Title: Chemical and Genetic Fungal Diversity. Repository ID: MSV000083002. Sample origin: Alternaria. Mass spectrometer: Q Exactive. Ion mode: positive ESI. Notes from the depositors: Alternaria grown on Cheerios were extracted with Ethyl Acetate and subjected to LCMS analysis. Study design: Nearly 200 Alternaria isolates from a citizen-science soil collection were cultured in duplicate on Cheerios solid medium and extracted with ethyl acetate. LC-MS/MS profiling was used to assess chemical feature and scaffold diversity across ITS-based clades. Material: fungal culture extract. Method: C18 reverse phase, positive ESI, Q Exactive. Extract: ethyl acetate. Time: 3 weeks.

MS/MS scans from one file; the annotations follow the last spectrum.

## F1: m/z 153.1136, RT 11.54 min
68.0496 9 C4H6N+
70.0652 15 C4H8N+
71.0605 10 C3H7N2+
72.0445 10
83.0492 16
83.0604 12 C4H7N2+
85.0761 15 C4H9N2+
88.0043 13
89.0020 17
95.0604 23 C5H7N2+
109.0762 10 C6H9N2+
110.0602 10
110.0715 27 C5H8N3+
111.0203 54
111.0798 23
111.0919 38 C6H11N2+
112.0180 79
112.0506 21
112.0870 100 C5H10N3+
113.0710 10
136.0871 36 C7H10N3+
153.1134 67 C7H13N4+ precursor
## F2: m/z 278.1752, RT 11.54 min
67.0544 4 C5H7+
69.0700 2 C5H9+
71.0857 1 C5H11+
81.0700 5 C6H9+
93.0701 2 C7H9+
95.0856 4 C7H11+
97.1012 3 C7H13+
107.0856 2 C8H11+
109.1013 3 C8H13+
121.1013 2 C9H13+
123.1170 2 C9H15+
135.1168 2 C10H15+
137.1324 1 C10H17+
140.0343 15 C6H6NO3+
147.1170 1 C11H15+
149.0234 2 C8H5O3+
154.0500 5 C7H8NO3+
163.1480 1 C12H19+
168.0660 2 C8H10NO3+
182.0814 3 C9H12NO3+
208.0970 4 C11H14NO3+
278.1752 100 C16H24NO3+ precursor
## F3: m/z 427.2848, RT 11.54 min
81.0699 15 C6H9+
95.0856 18 C7H11+
105.0701 10 C8H9+
107.0857 16 C8H11+
109.1011 15 C8H13+
119.0856 12 C9H11+
121.1012 13 C9H13+
135.1170 14 C10H15+
145.1012 11 C11H13+
161.1326 27 C12H17+
163.1486 11 C12H19+
168.1021 11
185.1324 11 C14H17+
201.1638 11 C15H21+
213.1274 27 C15H17O+
214.1076 58
321.2578 13 C24H33+
349.2527 88 C25H33O+
367.2629 100 C25H35O2+
368.2668 15
410.2704 13
427.2841 15 C27H39O4+ precursor
## F4: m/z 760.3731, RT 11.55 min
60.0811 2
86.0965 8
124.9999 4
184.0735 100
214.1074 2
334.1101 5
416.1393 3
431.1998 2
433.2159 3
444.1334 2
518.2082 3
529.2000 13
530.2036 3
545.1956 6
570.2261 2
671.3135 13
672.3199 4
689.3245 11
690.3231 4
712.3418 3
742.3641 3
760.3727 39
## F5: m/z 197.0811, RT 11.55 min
81.0699 30 C6H9+
83.0127 9 C4H3O2+
97.0284 12 C5H5O2+
100.0394 10
109.0648 32 C7H9O+
111.0805 15 C7H11O+
115.0390 15 C5H7O3+
125.0234 50 C6H5O3+
125.0598 29 C7H9O2+
133.0649 9 C9H9O+
135.0806 9 C9H11O+
137.0598 79 C8H9O2+
139.0390 34 C7H7O3+
139.0753 23 C8H11O2+
142.0499 42
151.0755 10 C9H11O2+
153.0910 93 C9H13O2+
156.1020 13
171.1016 8
180.1019 29
181.0860 47
197.0811 100 C10H13O4+ precursor
## F6: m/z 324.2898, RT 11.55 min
57.0702 6 C4H9+
62.0603 100 C2H8NO+
67.0545 6 C5H7+
69.0701 8 C5H9+
71.0855 2
81.0701 12 C6H9+
83.0856 6 C6H11+
85.1016 2
93.0699 2
95.0856 10 C7H11+
97.1013 6 C7H13+
107.0856 3
109.1014 8 C8H13+
111.1172 2
115.0756 2
123.1169 2
135.1172 5 C10H15+
247.2426 4 C18H31+
265.2533 4 C18H33O+
284.2951 9
306.2801 5 C20H36NO+
324.2888 14 C20H38NO2+ precursor
## F7: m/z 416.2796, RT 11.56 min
58.0655 36
119.0856 14 C9H11+
134.0965 18
143.0815 11
156.1020 28 C8H14NO2+
161.1326 10 C12H17+
163.1480 7 C12H19+
168.1021 25 C9H14NO2+
170.1176 9 C9H16NO2+
171.1496 7
182.1180 11 C10H16NO2+
200.0919 91 C9H14NO4+
214.1076 22 C10H16NO4+
302.2115 7 C19H28NO2+
312.1701 15
326.2111 13 C21H28NO2+
344.2218 15 C21H30NO3+
374.2702 7 C23H36NO3+
380.2587 22 C25H34NO2+
398.2691 100 C25H36NO3+
399.2727 19
416.2817 14 C25H38NO4+ precursor
## F8: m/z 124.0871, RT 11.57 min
54.0342 2 C3H4N+
56.0498 3 C3H6N+
58.0655 1
68.0496 1 C4H6N+
70.0653 1 C4H8N+
80.0496 1 C5H6N+
81.0448 12 C4H5N2+
82.0526 9
82.0652 2 C5H8N+
83.0604 17 C4H7N2+
95.0492 1
95.0605 1 C5H7N2+
96.0684 1
97.0762 3 C5H9N2+
107.0604 4 C6H7N2+
108.0808 1
124.0870 100 C6H10N3+ precursor
## F9: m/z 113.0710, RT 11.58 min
54.0342 12 C3H4N+
56.0498 2
58.0655 3
60.0447 2
68.0496 2
69.0336 11 C4H5O+
69.0701 1
70.0653 14 C4H8N+
71.0605 6 C3H7N2+
72.0445 1
72.0809 4
79.0543 1
83.0604 100 C4H7N2+
84.0637 3
85.0760 3
95.0605 5 C5H7N2+
96.0808 13
97.0761 5
113.0710 9 C5H9N2O+ precursor
## F10: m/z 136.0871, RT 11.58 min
54.0342 4 C3H4N+
68.0496 10 C4H6N+
69.0449 2 C3H5N2+
81.0448 2 C4H5N2+
83.0603 2 C4H7N2+
91.0543 2
93.0448 7 C5H5N2+
94.0528 4 C5H6N2+•
94.0651 2 C6H8N+
95.0605 25 C5H7N2+
96.0557 5 C4H6N3+
96.0683 17
107.0494 2
108.0563 2 C5H6N3+
108.0685 2
109.0286 2
109.0762 24 C6H9N2+
110.0715 4 C5H8N3+
119.0606 3 C7H7N2+
127.0392 4
134.0715 6
136.0871 100 C7H10N3+ precursor
## F11: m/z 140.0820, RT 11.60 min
56.0498 6 C3H6N+
57.0450 3
58.0291 20 C2H4NO+
58.0655 3
70.0653 3
71.0605 4 C3H7N2+
81.0447 3
82.0651 4
95.0605 6 C5H7N2+
96.0809 3
97.0762 7 C5H9N2+
98.0714 100 C4H8N3+
99.0554 28 C4H7N2O+
99.0918 6
112.0872 3
113.0709 2
116.9719 7
122.0714 60 C6H8N3+
123.0318 3
123.0744 3
123.0917 8
140.0819 92 C6H10N3O+ precursor
## F12: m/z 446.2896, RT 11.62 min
91.0547 11 C7H7+
105.0700 37 C8H9+
113.0597 6 C6H9O2+
119.0855 20 C9H11+
145.1011 6 C11H13+
159.1167 14 C12H15+
161.1326 100 C12H17+
162.1359 6
168.1020 7 C9H14NO2+
186.1130 27 C9H16NO3+
187.1120 6 C13H15O+
189.1273 20 C13H17O+
214.1073 57 C10H16NO4+
215.1798 6 C16H23+
243.1749 18 C17H23O+
261.1850 19 C17H25O2+
269.1895 5 C19H25O+
285.1842 6 C19H25O2+
410.2699 12 C26H36NO3+
428.2800 32 C26H38NO4+
429.2946 6
446.2880 18 C26H40NO5+ precursor
## F13: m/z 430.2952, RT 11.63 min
161.1325 10 C12H17+
163.1482 6 C12H19+
170.1176 30 C9H16NO2+ (*c1c(O)c(C(C)CC)n(C)c1O)
182.1177 26 C10H16NO2+
196.0968 8 C10H14NO3+ (*C(=O)c1c(O)c(C(C)CC)n(C)c1O)
196.1333 6 C11H18NO2+
213.1638 6 C16H21+
214.1074 100 C10H16NO4+
215.1108 6
217.1950 4 C16H25+
225.1639 5 C17H21+
261.1850 4 C17H25O2+ (*C(=O)C1C2C(C)CC(C)CC2C=CC1C1(C)OC1C)
316.2267 7 C20H30NO2+
340.2271 11 C22H30NO2+
355.2141 4
358.2376 12 C22H32NO3+ (*C1C=CC2CC(C)CC(C)C2C1C(=O)c1c(O)c(C(C)CC)n(C)c1O)
384.2897 5 C25H38NO2+
388.2847 6 C24H38NO3+
394.2739 17 C26H36NO2+
412.2846 83 C26H38NO3+
413.2879 16
430.2950 15 C26H40NO4+ precursor
## F14: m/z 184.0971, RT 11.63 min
72.0808 4 C4H10N+
81.0700 5 C6H9+
97.0649 5 C6H9O+
101.0347 8
111.0441 5 C6H7O2+
114.9562 5
116.9720 5
117.9797 6
123.0442 7 C7H7O2+
125.0598 25 C7H9O2+
132.9668 5
139.0755 35 C8H11O2+
139.9881 5
141.9834 13
142.0500 8 C6H8NO3+
142.0864 7 C7H12NO2+
142.1591 10
157.0862 6 C8H13O3+
165.0912 5
166.0858 13 C9H12NO2+
167.0703 24 C9H11O3+
184.0965 100 C9H14NO3+ precursor
## F15: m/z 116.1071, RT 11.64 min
55.0546 1 C4H7+
56.0498 2 C3H6N+
57.0702 24 C4H9+
58.0654 3 C3H8N+
59.0369 3
59.0607 2
60.0446 3 C2H6NO+
67.0293 1
69.0700 2 C5H9+
70.0652 8 C4H8N+
71.0604 2
72.0445 2 C3H6NO+
72.0808 5 C4H10N+
73.0761 4
74.0602 2 C3H8NO+
75.0554 5
85.0397 2
87.0679 1
88.0758 2 C4H10NO+
98.0601 1
98.0965 12 C6H12N+
116.1071 100 C6H14NO+ precursor
## F16: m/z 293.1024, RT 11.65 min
69.0336 3 C4H5O+
81.0699 2
95.0853 2
197.0593 3 C13H9O2+
198.0677 2
201.0911 8 C13H13O2+
203.1069 3 C13H15O2+
211.0754 5 C14H11O2+
213.0910 5 C14H13O2+
215.0700 2 C13H11O3+
219.1013 2
225.0543 2 C14H9O3+
229.0860 25 C14H13O3+
231.1015 6 C14H15O3+
239.0701 8 C15H11O3+
243.0644 2
247.0968 3
257.0808 100 C15H13O4+
258.0844 9
275.0914 31 C15H15O5+
276.0943 3
293.1022 3 C15H17O6+ precursor
## F17: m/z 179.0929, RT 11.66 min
56.0134 22 C2H2NO+
83.0604 4
95.0604 15 C5H7N2+
96.0556 8 C4H6N3+
97.0397 26 C4H5N2O+
97.0761 7 C5H9N2+
98.0478 4
110.0714 8 C5H8N3+
111.0916 4 C6H11N2+
120.0444 10 C7H6NO+
120.0554 5 C6H6N3+
121.0761 4
122.0713 4 C6H8N3+
136.0870 11 C7H10N3+
137.0822 100 C6H9N4+
138.0550 5
138.0661 10 C6H8N3O+
138.1022 14
155.9748 6
161.0821 5 C8H9N4+
162.1026 7
179.0929 36 C8H11N4O+ precursor
## F18: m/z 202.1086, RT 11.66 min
68.0496 2
79.0291 5 C4H3N2+
81.0447 2
83.0605 1
93.0448 4 C5H5N2+
95.0607 2
119.0606 2
120.0557 22 C6H6N3+
121.0641 5
124.0872 2
134.0714 4 C7H8N3+
138.0664 6
144.0806 2
159.0673 2
160.0746 10 C8H8N4+•
161.0822 100 C8H9N4+
162.0557 2
162.0894 5
165.0910 2
175.0981 3
179.0928 13
202.1087 37 C10H12N5+ precursor
## F19: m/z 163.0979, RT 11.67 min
54.0342 41 C3H4N+
56.0499 2
68.0496 3
80.0369 4
81.0448 47 C4H5N2+
82.0526 47
83.0604 2
95.0604 12 C5H7N2+
97.0761 2
98.0715 2
105.0448 2
120.0556 4 C6H6N3+
121.0636 9
121.0762 4
122.0714 100 C6H8N3+
123.0440 6
123.0552 3
123.0793 47 C6H9N3+•
136.0870 32 C7H10N3+
140.0819 16
146.0713 2
163.0978 91 C8H11N4+ precursor
## F20: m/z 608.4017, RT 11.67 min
58.0655 18 C3H8N+
86.0601 9 C4H8NO+
100.1121 13 C6H14N+
114.0550 34 C5H8NO2+
157.0972 35 C7H13N2O2+
166.1227 5 C10H16NO+
175.1079 11 C7H15N2O3+
182.1179 6 C10H16NO2+
194.1176 100 C11H16NO2+
195.1215 5
212.1278 10 C11H18NO3+
213.1598 7 C11H21N2O2+
224.1649 5 C13H22NO2+
255.1694 7
271.1643 11 C11H21N5O3+•
283.1646 5 C14H23N2O4+
340.2220 8
368.2543 13 C19H34N3O4+
453.3070 63 C23H41N4O5+
454.3108 8
481.3017 38 C24H41N4O6+
608.4017 18 C31H54N5O7+ precursor
## F21: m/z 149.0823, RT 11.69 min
66.0340 4
67.0292 100 C3H3N2+
68.0325 3
68.0496 4
81.0448 4
85.0396 2
93.0700 1
95.0603 1
103.0543 1
105.0336 3
107.0604 15 C6H7N2+
108.0566 5 C5H6N3+
108.0684 18 C6H8N2+•
109.0763 6 C6H9N2+
110.0840 3
121.0652 2
121.0758 1
122.0713 17 C6H8N3+
123.0918 2
133.0762 1
140.0819 5
149.0821 51 C7H9N4+ precursor
## F22: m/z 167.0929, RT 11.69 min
56.0498 2
59.0607 2
70.0652 1
82.0653 1
83.0604 4 C4H7N2+
84.0808 1
85.0760 2
97.0760 2
98.0712 1
109.0761 5 C6H9N2+
111.0918 2
112.0872 1
121.1012 1
122.0714 2
123.0916 1
124.0870 13 C6H10N3+
125.0822 100 C5H9N4+
126.0661 1
126.0860 3
126.1025 3
150.1026 7
167.0928 16 C7H11N4O+ precursor
## F23: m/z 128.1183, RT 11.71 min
58.0654 3
59.0607 7 C2H7N2+
60.0447 4
70.0653 19 C4H8N+
82.0652 2
83.0604 3
84.0808 3
85.0396 2
85.0760 5 C4H9N2+
86.0601 2
86.0964 1
87.0917 2
100.0869 1
111.0918 100 C6H11N2+
112.0950 5
128.1182 21 C6H14N3+ precursor
## F24: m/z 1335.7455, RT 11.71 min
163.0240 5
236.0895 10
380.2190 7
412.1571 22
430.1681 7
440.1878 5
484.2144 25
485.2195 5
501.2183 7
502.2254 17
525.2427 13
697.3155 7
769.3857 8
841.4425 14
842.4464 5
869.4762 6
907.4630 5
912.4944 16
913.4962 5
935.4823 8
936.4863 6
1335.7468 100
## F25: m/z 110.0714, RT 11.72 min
56.0498 1 C3H6N+
67.0544 1
68.0496 8 C4H6N+
69.0449 17 C3H5N2+
70.0652 8 C4H8N+
71.0730 1
81.0448 1 C4H5N2+
82.0652 1
83.0604 4 C4H7N2+
84.0807 1
87.0040 1
93.0448 2 C5H5N2+
94.0651 3
96.0683 1
110.0714 100 C5H8N3+ precursor

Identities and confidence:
F1 (153.1136): Composition C7H13N4+; not identified further.
F2 (278.1752): Likely formula C16H23NO3 ([M+H]+, ion C16H24NO3+).
Chance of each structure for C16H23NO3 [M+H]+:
  0.18 Cordypyridone B, C=CC1(C)CC(C)CC(C)C1c1c(O)ccn(O)c1=O
  0.08 CC1CC(C)C2c3c(ccn(O)c3=O)OC(C)C2(C)C1
  0.04 Asperpyridone A, COn1ccc2c(c1=O)C1C(C)CC(C)CC1C(C)O2
  0.04 Hypocrellutin A, CC1CC(C)C2c3c(ccn(O)c3=O)OC(C)(C1)C2C
  0.03 Methyl pyridoxatin, C=CC1CC(C)CC(C)C1c1c(O)ccn(OC)c1=O
  0.63 something else
F3 (427.2848): Composition C27H39O4+; not identified further.
F4 (760.3731): Unassigned.
F5 (197.0811): Composition C10H13O4+; not identified further.
F6 (324.2898): [M+H]+ of NAE 18:2, C20H37NO2.
F7 (416.2796): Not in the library, but it fragments like a known compound (CCC(C)c1c(O)c(C(=O)C2C3C(C)CC(C)CC3C=CC2C2(C)OC2C)c(O)n1C) offset by -14.0157 = -CH2. So [M+H]+ of C25H37NO4. The formula is firmer than the structure.
F8 (124.0871): Composition C6H10N3+; not identified further.
F9 (113.0710): Composition C5H9N2O+; not identified further.
F10 (136.0871): Composition C7H10N3+; not identified further.
F11 (140.0820): Likely formula C6H9N3O ([M+H]+, ion C6H10N3O+).
F12 (446.2896): Likely formula C26H39NO5 ([M+H]+, ion C26H40NO5+).
F13 (430.2952): Level 2: C26H39NO4 | [M+H]+ | CCC(C)c1c(O)c(C(=O)C2C3C(C)CC(C)CC3C=CC2C2(C)OC2C)c(O)n1C
F14 (184.0971): Composition C9H14NO3+; not identified further.
Chance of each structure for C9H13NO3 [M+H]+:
  0.10 3-Aipta, CC(=O)C1=C(O)C(C(C)C)NC1=O
  0.90 something else
F15 (116.1071): Composition C6H14NO+; not identified further.
F16 (293.1024): [M+H]+ of Altenuene (C15H16O6); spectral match. COc1cc(O)c2c(c1)C1=CC(O)C(O)CC1(C)OC2=O. (Organoheterocyclic compounds > Benzopyrans)
F17 (179.0929): Composition C8H11N4O+; not identified further.
F18 (202.1086): Composition C10H12N5+; not identified further.
F19 (163.0979): Composition C8H11N4+; not identified further.
F20 (608.4017): Likely formula C31H53N5O7 ([M+H]+, ion C31H54N5O7+). Likely class: Peptidomimetics.
Chance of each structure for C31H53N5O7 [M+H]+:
  0.07 CCC(C)C1NC(=O)C2CCCN2C(=O)C(C(C)CC)OC(=O)CCNC(=O)C(C)N(C)C(=O)C(C(C)CC)N(C)C1=O
  0.06 CCC(C)C1N=C(O)C2CCCN2C(=O)C(CC(C)C)OC(=O)CCN=C(O)C(C)N(C)C(=O)C(C(C)CC)N(C)C1=O
  0.87 something else
F21 (149.0823): Composition C7H9N4+; not identified further.
F22 (167.0929): Likely formula C7H10N4O ([M+H]+, ion C7H11N4O+). Likely class: Organonitrogen compounds.
Chance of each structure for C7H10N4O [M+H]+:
  0.06 CC(=O)Nc1nc(C)nc(C)n1 (in silico)
  0.05 CC(=O)Nc1nnc(C)c(C)n1 (in silico)
  0.04 N-[6-(methylamino)pyrimidin-4-yl]acetamide, CNc1cc(NC(C)=O)ncn1
  0.85 something else
F23 (128.1183): Composition C6H14N3+; not identified further.
Chance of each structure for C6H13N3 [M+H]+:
  0.12 (2-methyl-1,4,5,6-tetrahydropyrimidin-6-yl)methanamine, CC1=NCCC(CN)N1
  0.06 3-(3-aminopropylamino)propanenitrile, N#CCCNCCCN
  0.82 something else
F24 (1335.7455): Not annotated.
F25 (110.0714): Composition C5H8N3+; not identified further.
